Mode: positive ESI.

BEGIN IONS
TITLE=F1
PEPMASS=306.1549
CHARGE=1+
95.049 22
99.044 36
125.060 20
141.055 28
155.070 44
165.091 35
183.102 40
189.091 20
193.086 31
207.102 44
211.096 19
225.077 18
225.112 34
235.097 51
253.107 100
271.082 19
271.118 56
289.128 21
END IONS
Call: Composition C13H24NO7+; not identified further. Confidence 1.00. RT = 44 s.
Peak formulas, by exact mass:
m/z 289.128 C13H21O7+ loss of NH3
m/z 271.118 C13H19O6+ loss of H2O + NH3
m/z 253.107 C13H17O5+ loss of 2 H2O + NH3
m/z 235.097 C13H15O4+ loss of H9NO3
m/z 225.112 C12H17O4+ loss of CH7NO3
m/z 225.077 C11H13O5+ loss of C2H11NO2
m/z 211.096 C11H15O4+ loss of C2H9NO3
m/z 207.102 C12H15O3+ loss of CH9NO4
m/z 193.086 C11H13O3+
m/z 189.091 C12H13O2+
m/z 155.070 C8H11O3+
m/z 141.055 C7H9O3+
m/z 99.044 C5H7O2+
m/z 95.049 C6H7O+

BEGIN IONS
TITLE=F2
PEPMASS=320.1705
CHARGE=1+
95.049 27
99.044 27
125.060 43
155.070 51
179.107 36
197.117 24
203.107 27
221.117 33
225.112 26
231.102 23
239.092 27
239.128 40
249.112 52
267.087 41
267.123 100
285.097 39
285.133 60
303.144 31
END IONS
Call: C14H26NO7+; most likely C14H22O7 as [M+NH4]+. No structure assigned. Confidence 0.96. RT = 44 s.
Peak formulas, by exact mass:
m/z 303.144 C14H23O7+ loss of NH3
m/z 285.133 C14H21O6+ loss of H2O + NH3
m/z 267.123 C14H19O5+ loss of 2 H2O + NH3
m/z 249.112 C14H17O4+ loss of H9NO3
m/z 239.128 C13H19O4+ loss of CH7NO3
m/z 239.092 C12H15O5+ loss of C2H11NO2
m/z 231.102 C14H15O3+ loss of H11NO4
m/z 225.112 C12H17O4+ loss of C2H9NO3
m/z 221.117 C13H17O3+ loss of CH9NO4
m/z 203.107 C13H15O2+
m/z 197.117 C11H17O3+
m/z 179.107 C11H15O2+
m/z 155.070 C8H11O3+
m/z 99.044 C5H7O2+
m/z 95.049 C6H7O+

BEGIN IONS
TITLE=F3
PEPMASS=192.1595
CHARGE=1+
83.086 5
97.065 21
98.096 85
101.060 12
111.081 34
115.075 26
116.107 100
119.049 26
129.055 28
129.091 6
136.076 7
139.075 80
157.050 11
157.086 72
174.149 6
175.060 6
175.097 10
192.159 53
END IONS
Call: C9H22NO3+; most likely C9H21NO3 as [M+H]+. No structure assigned. Confidence 0.91. RT = 64 s.
Peak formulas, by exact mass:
m/z 192.159 precursor
m/z 174.149 C9H20NO2+ loss of H2O
m/z 129.091 C7H13O2+ loss of C2H9NO
m/z 116.107 C6H14NO+ loss of C3H8O2
m/z 115.075 C6H11O2+ loss of C3H11NO
m/z 111.081 C7H11O+ loss of C2H11NO2
m/z 101.060 C5H9O2+ loss of C4H13NO
m/z 98.096 C6H12N+ loss of C3H10O3
m/z 97.065 C6H9O+ loss of C3H13NO2
m/z 83.086 C6H11+

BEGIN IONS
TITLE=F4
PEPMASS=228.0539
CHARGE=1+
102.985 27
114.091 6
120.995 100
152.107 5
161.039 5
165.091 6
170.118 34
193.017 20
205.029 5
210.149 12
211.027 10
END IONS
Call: C6H14NO6S+; most likely C6H10O6S as [M+NH4]+. No structure assigned. Confidence 0.98. RT = 65 s.
Peak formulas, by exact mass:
m/z 211.027 C6H11O6S+ loss of NH3
m/z 193.017 C6H9O5S+ loss of H2O + NH3
m/z 120.995 C3H5O3S+
m/z 102.985 C3H3O2S+

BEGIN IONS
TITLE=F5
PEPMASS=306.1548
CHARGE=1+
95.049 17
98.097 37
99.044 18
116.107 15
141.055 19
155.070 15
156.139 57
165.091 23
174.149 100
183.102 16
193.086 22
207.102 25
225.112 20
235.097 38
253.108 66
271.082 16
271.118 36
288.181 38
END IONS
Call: Composition C13H24NO7+; not identified further. Confidence 1.00. RT = 117 s.
Peak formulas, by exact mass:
m/z 271.118 C13H19O6+ loss of H2O + NH3
m/z 253.108 C13H17O5+ loss of 2 H2O + NH3
m/z 235.097 C13H15O4+ loss of H9NO3
m/z 225.112 C12H17O4+ loss of CH7NO3
m/z 207.102 C12H15O3+ loss of CH9NO4
m/z 193.086 C11H13O3+
m/z 174.149 C9H20NO2+
m/z 156.139 C9H18NO+
m/z 155.070 C8H11O3+
m/z 141.055 C7H9O3+
m/z 99.044 C5H7O2+
m/z 95.049 C6H7O+

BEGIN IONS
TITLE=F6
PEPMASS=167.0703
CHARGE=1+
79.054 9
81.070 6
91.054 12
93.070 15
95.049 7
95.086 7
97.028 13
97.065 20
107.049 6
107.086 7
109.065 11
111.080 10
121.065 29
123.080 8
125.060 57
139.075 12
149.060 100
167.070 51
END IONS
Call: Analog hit: 3,4-dihydroxyphenylglycol | OCC(O)c1ccc(O)c(O)c1 | [M+H-H2O]+ | delta +14.0157 | +CH2. That gives C9H11O3+. The formula is firmer than the structure. RT = 152 s.
Peak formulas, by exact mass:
m/z 167.070 precursor
m/z 149.060 C9H9O2+ loss of H2O
m/z 111.080 C7H11O+ loss of C2O2
m/z 109.065 C7H9O+ loss of C2H2O2
m/z 107.049 C7H7O+ loss of C2H4O2
m/z 97.065 C6H9O+ loss of C3H2O2
m/z 95.086 C7H11+ loss of C2O3
m/z 95.049 C6H7O+ loss of C3H4O2
m/z 93.070 C7H9+ loss of C2H2O3
m/z 81.070 C6H9+ loss of C3H2O3
m/z 79.054 C6H7+ loss of C3H4O3

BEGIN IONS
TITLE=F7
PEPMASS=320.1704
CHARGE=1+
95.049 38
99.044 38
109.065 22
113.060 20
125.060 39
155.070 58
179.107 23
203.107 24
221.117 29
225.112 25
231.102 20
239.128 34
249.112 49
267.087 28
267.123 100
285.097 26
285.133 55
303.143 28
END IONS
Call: Composition C14H26NO7+; not identified further. Confidence 0.98. RT = 152 s.
Peak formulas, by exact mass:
m/z 303.143 C14H23O7+ loss of NH3
m/z 285.133 C14H21O6+ loss of H2O + NH3
m/z 267.123 C14H19O5+ loss of 2 H2O + NH3
m/z 249.112 C14H17O4+ loss of H9NO3
m/z 239.128 C13H19O4+ loss of CH7NO3
m/z 231.102 C14H15O3+ loss of H11NO4
m/z 225.112 C12H17O4+ loss of C2H9NO3
m/z 221.117 C13H17O3+ loss of CH9NO4
m/z 203.107 C13H15O2+
m/z 179.107 C11H15O2+
m/z 155.070 C8H11O3+
m/z 113.060 C6H9O2+
m/z 109.065 C7H9O+
m/z 99.044 C5H7O2+
m/z 95.049 C6H7O+

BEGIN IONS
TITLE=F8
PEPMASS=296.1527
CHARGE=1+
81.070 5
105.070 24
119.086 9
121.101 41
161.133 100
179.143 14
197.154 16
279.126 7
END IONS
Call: Tentative composition C12H26NO5S+. Confidence 0.55. RT = 206 s.
Peak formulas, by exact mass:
m/z 279.126 C12H23O5S+ loss of NH3
m/z 197.154 C12H21O2+ loss of H5NO3S
m/z 161.133 C12H17+
m/z 119.086 C9H11+
m/z 105.070 C8H9+
m/z 81.070 C6H9+

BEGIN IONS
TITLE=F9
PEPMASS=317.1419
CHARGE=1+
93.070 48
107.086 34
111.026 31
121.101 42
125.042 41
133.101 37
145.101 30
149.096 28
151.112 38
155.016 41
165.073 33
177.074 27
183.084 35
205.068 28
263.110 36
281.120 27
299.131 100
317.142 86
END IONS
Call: Precursor ion composition C15H25O5S+; no structure assigned. RT = 246 s.
Peak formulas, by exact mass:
m/z 317.142 precursor
m/z 299.131 C15H23O4S+ loss of H2O
m/z 281.120 C15H21O3S+ loss of 2 H2O
m/z 263.110 C15H19O2S+ loss of 3 H2O
m/z 205.068 C12H13OS+
m/z 183.084 C10H15OS+
m/z 165.073 C10H13S+
m/z 155.016 C7H7O2S+
m/z 151.112 C10H15O+
m/z 125.042 C7H9S+
m/z 111.026 C6H7S+
m/z 107.086 C8H11+
m/z 93.070 C7H9+

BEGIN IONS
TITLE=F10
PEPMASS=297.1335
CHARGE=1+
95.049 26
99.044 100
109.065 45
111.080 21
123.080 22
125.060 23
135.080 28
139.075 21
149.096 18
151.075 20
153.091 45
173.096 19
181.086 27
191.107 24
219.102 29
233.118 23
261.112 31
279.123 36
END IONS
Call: The ion is best explained as C15H21O6+. RT = 265 s.
Peak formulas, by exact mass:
m/z 279.123 C15H19O5+ loss of H2O
m/z 261.112 C15H17O4+ loss of 2 H2O
m/z 233.118 C14H17O3+ loss of CH2O2 + H2O
m/z 219.102 C13H15O3+ loss of C2H6O3
m/z 191.107 C12H15O2+
m/z 181.086 C10H13O3+
m/z 173.096 C12H13O+
m/z 111.080 C7H11O+
m/z 109.065 C7H9O+
m/z 99.044 C5H7O2+
m/z 95.049 C6H7O+

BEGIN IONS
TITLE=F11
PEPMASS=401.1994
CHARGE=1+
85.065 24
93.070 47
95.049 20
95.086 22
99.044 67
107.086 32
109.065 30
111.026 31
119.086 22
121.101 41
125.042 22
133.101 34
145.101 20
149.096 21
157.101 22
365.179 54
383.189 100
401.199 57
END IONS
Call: Tentative composition C20H33O6S+. Confidence 0.89. RT = 282 s.
Peak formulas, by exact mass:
m/z 401.199 precursor
m/z 383.189 C20H31O5S+ loss of H2O
m/z 365.179 C20H29O4S+ loss of 2 H2O
m/z 157.101 C12H13+
m/z 125.042 C7H9S+
m/z 119.086 C9H11+
m/z 111.026 C6H7S+
m/z 109.065 C7H9O+
m/z 107.086 C8H11+
m/z 99.044 C5H7O2+
m/z 95.086 C7H11+
m/z 95.049 C6H7O+
m/z 93.070 C7H9+
m/z 85.065 C5H9O+

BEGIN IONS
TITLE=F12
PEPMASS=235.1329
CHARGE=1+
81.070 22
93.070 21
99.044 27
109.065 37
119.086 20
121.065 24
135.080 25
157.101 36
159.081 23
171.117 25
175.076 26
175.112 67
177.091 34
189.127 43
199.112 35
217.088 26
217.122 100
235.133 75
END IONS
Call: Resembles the [M+H-2H2O]+ spectrum of Dihydroartemisinin (CC1CCC2C(C)C(O)OC3OC4(C)CCC1C32OO4, m/z 249.1485); the precursor differs by -CH2. That gives C14H19O3+. The scaffold is a hypothesis. RT = 289 s.
Peak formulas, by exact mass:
m/z 235.133 precursor
m/z 217.122 C14H17O2+ loss of H2O
m/z 199.112 C14H15O+ loss of 2 H2O
m/z 189.127 C13H17O+ loss of CH2O2
m/z 177.091 C11H13O2+ loss of C3H6O
m/z 175.112 C12H15O+ loss of C2H4O2
m/z 171.117 C13H15+ loss of CH2O2 + H2O
m/z 159.081 C11H11O+ loss of C3H8O2
m/z 157.101 C12H13+ loss of C2H6O3
m/z 119.086 C9H11+
m/z 109.065 C7H9O+
m/z 93.070 C7H9+
m/z 81.070 C6H9+

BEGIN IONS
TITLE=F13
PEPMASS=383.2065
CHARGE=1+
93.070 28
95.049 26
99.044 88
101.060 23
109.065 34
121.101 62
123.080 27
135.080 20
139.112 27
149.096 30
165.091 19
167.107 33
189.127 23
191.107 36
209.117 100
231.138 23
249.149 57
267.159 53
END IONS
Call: Composition C20H31O7+; not identified further. Confidence 1.00. RT = 298 s.
Peak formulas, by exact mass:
m/z 267.159 C15H23O4+
m/z 249.149 C15H21O3+
m/z 231.138 C15H19O2+
m/z 209.117 C12H17O3+
m/z 191.107 C12H15O2+
m/z 189.127 C13H17O+
m/z 139.112 C9H15O+
m/z 109.065 C7H9O+
m/z 101.060 C5H9O2+
m/z 99.044 C5H7O2+
m/z 95.049 C6H7O+
m/z 93.070 C7H9+

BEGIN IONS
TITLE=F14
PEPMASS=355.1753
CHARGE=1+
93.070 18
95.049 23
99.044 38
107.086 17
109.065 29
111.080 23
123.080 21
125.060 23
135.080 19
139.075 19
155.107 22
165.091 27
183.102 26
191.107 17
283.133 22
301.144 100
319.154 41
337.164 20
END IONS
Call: C18H27O7+; most likely C18H26O7 as [M+H]+. No structure assigned. Confidence 0.84. RT = 300 s.
Peak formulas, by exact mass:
m/z 337.164 C18H25O6+ loss of H2O
m/z 319.154 C18H23O5+ loss of 2 H2O
m/z 301.144 C18H21O4+ loss of 3 H2O
m/z 283.133 C18H19O3+ loss of H8O4
m/z 191.107 C12H15O2+
m/z 155.107 C9H15O2+
m/z 111.080 C7H11O+
m/z 109.065 C7H9O+
m/z 107.086 C8H11+
m/z 99.044 C5H7O2+
m/z 95.049 C6H7O+
m/z 93.070 C7H9+

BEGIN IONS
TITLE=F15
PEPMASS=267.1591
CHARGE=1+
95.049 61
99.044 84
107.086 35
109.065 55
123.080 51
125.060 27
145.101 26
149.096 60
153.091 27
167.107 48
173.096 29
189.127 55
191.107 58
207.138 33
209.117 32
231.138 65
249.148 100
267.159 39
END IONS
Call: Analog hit: 7-methylidene-10-oxo-4-propan-2-ylundec-5-enoic acid | C=C(C=CC(CCC(=O)O)C(C)C)CCC(C)=O | [M+H]+ | delta +13.9793 | +O -H2. That gives C15H22O4 ([M+H]+). The link is tentative. RT = 308 s.
Peak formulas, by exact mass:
m/z 267.159 precursor
m/z 249.148 C15H21O3+ loss of H2O
m/z 231.138 C15H19O2+ loss of 2 H2O
m/z 209.117 C12H17O3+ loss of C3H6O
m/z 207.138 C13H19O2+ loss of C2H4O2
m/z 191.107 C12H15O2+ loss of C3H8O2
m/z 189.127 C13H17O+ loss of C2H6O3
m/z 173.096 C12H13O+ loss of C3H10O3
m/z 109.065 C7H9O+
m/z 107.086 C8H11+
m/z 99.044 C5H7O2+
m/z 95.049 C6H7O+

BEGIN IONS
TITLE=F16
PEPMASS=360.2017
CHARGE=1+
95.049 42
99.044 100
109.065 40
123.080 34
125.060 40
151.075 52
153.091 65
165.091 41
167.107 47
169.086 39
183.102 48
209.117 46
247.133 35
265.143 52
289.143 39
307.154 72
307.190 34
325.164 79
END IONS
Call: C17H30NO7+; most likely C17H26O7 as [M+NH4]+. No structure assigned. Confidence 0.96. RT = 312 s.
Peak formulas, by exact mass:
m/z 325.164 C17H25O6+ loss of H2O + NH3
m/z 307.154 C17H23O5+ loss of 2 H2O + NH3
m/z 289.143 C17H21O4+ loss of H9NO3
m/z 265.143 C15H21O4+ loss of C2H9NO3
m/z 247.133 C15H19O3+
m/z 209.117 C12H17O3+
m/z 169.086 C9H13O3+
m/z 109.065 C7H9O+
m/z 99.044 C5H7O2+
m/z 95.049 C6H7O+

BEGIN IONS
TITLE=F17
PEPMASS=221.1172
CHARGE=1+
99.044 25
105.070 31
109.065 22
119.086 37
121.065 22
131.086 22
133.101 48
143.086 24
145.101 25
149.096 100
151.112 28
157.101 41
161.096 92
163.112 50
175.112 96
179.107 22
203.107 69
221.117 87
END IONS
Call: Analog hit: artemisinin | CC1CCC2C(C)C(=O)OC3OC4(C)CCC1C32OO4 | [M+H-H2O]+ | delta -44.0262 | -C2H4O. That gives C13H17O3+. The scaffold is a hypothesis. RT = 323 s.
Peak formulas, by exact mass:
m/z 221.117 precursor
m/z 203.107 C13H15O2+ loss of H2O
m/z 179.107 C11H15O2+ loss of C2H2O
m/z 175.112 C12H15O+ loss of CH2O2
m/z 163.112 C11H15O+ loss of C2H2O2
m/z 161.096 C11H13O+ loss of C2H4O2
m/z 157.101 C12H13+ loss of CH2O2 + H2O
m/z 143.086 C11H11+ loss of C2H6O3
m/z 131.086 C10H11+ loss of C3H6O3
m/z 119.086 C9H11+
m/z 109.065 C7H9O+
m/z 105.070 C8H9+

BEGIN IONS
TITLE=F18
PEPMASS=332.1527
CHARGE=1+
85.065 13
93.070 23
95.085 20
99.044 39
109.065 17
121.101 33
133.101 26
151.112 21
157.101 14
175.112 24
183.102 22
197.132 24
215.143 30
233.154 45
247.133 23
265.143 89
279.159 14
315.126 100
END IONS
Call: Tentative composition C15H26NO5S+. Confidence 0.88. RT = 328 s.
Peak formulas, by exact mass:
m/z 315.126 C15H23O5S+ loss of NH3
m/z 265.143 C15H21O4+ loss of H5NOS
m/z 247.133 C15H19O3+ loss of H7NO2S
m/z 233.154 C15H21O2+ loss of H5NO3S
m/z 175.112 C12H15O+
m/z 157.101 C12H13+
m/z 151.112 C10H15O+
m/z 109.065 C7H9O+
m/z 99.044 C5H7O2+
m/z 95.085 C7H11+
m/z 93.070 C7H9+
m/z 85.065 C5H9O+

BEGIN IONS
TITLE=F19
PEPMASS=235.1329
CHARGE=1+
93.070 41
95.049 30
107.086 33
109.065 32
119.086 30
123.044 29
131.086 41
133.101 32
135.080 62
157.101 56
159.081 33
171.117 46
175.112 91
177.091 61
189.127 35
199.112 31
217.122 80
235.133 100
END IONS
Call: Level 3: related to the [M+H-2H2O]+ ion of Dihydroartemisinin, CC1CCC2C(C)C(O)OC3OC4(C)CCC1C32OO4, with -CH2 (-14.0157 Da). Ion formula C14H19O3+. Treat the relationship as a lead only. RT = 338 s.
Peak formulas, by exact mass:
m/z 235.133 precursor
m/z 217.122 C14H17O2+ loss of H2O
m/z 199.112 C14H15O+ loss of 2 H2O
m/z 189.127 C13H17O+ loss of CH2O2
m/z 177.091 C11H13O2+ loss of C3H6O
m/z 175.112 C12H15O+ loss of C2H4O2
m/z 171.117 C13H15+ loss of CH2O2 + H2O
m/z 159.081 C11H11O+ loss of C3H8O2
m/z 157.101 C12H13+ loss of C2H6O3
m/z 131.086 C10H11+
m/z 123.044 C7H7O2+
m/z 119.086 C9H11+
m/z 109.065 C7H9O+
m/z 107.086 C8H11+
m/z 95.049 C6H7O+
m/z 93.070 C7H9+

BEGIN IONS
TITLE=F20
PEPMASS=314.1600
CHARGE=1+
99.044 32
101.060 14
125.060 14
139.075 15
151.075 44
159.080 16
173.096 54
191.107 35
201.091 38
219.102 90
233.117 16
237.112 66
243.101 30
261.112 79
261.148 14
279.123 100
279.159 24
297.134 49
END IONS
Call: Level 3: related to the [M+NH4]+ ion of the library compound, C=C1C(=O)OC2C1CCC(C)C1(CCC(=O)O1)C2(C)O, with +O (+15.9949 Da). So [M+NH4]+ of C15H20O6. The scaffold is a hypothesis. RT = 341 s.
Peak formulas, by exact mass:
m/z 297.134 C15H21O6+ loss of NH3
m/z 279.123 C15H19O5+ loss of H2O + NH3
m/z 261.112 C15H17O4+ loss of 2 H2O + NH3
m/z 243.101 C15H15O3+ loss of H9NO3
m/z 237.112 C13H17O4+ loss of C2H7NO2
m/z 233.117 C14H17O3+ loss of CH7NO3
m/z 219.102 C13H15O3+ loss of C2H9NO3
m/z 201.091 C13H13O2+
m/z 191.107 C12H15O2+
m/z 173.096 C12H13O+
m/z 159.080 C11H11O+
m/z 99.044 C5H7O2+

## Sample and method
Source given for the study: environmental samples
Acquired on: Q Exactive
Study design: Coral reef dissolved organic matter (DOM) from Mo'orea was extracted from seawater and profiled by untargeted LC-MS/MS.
Setting: coral reef, Mo'orea
Material: seawater DOM (PPL extract)
Method: Q Exactive LC-MS/MS, PPL extract
Study: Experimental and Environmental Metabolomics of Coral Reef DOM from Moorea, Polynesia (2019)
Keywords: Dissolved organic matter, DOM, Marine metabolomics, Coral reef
